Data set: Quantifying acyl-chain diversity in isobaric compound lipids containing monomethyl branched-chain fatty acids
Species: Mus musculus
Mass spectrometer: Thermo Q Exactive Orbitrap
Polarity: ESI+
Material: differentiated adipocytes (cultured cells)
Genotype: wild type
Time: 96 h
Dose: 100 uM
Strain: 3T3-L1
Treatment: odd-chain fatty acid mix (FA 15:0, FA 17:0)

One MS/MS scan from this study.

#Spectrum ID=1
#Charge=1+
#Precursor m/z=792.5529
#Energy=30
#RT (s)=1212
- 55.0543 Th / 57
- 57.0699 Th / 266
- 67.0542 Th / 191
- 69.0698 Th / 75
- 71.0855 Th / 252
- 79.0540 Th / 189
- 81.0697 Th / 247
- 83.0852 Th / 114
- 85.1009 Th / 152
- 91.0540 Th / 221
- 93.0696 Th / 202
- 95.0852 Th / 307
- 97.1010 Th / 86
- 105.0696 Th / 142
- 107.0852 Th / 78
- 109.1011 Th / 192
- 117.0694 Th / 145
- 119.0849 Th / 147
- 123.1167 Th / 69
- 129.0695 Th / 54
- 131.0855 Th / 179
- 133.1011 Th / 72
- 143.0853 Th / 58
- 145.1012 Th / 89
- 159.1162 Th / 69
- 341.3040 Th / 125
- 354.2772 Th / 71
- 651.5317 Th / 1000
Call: PE 40:6, C45H78NO8P, [M+H]+; phosphatidylethanolamine by its class-specific fragments.
Annotated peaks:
m/z 55.0543 C4H7+
m/z 57.0699 C4H9+
m/z 67.0542 C5H7+
m/z 69.0698 C5H9+
m/z 71.0855 C5H11+
m/z 79.0540 C6H7+
m/z 81.0697 C6H9+
m/z 83.0852 C6H11+
m/z 85.1009 C6H13+
m/z 91.0540 C7H7+
m/z 93.0696 C7H9+
m/z 95.0852 C7H11+
m/z 97.1010 C7H13+
m/z 105.0696 C8H9+
m/z 107.0852 C8H11+
m/z 109.1011 C8H13+
m/z 117.0694 C9H9+
m/z 119.0849 C9H11+
m/z 123.1167 C9H15+
m/z 129.0695 C10H9+
m/z 131.0855 C10H11+
m/z 133.1011 C10H13+
m/z 143.0853 C11H11+
m/z 145.1012 C11H13+
m/z 159.1162 C12H15+
m/z 341.3040 C21H41O3+
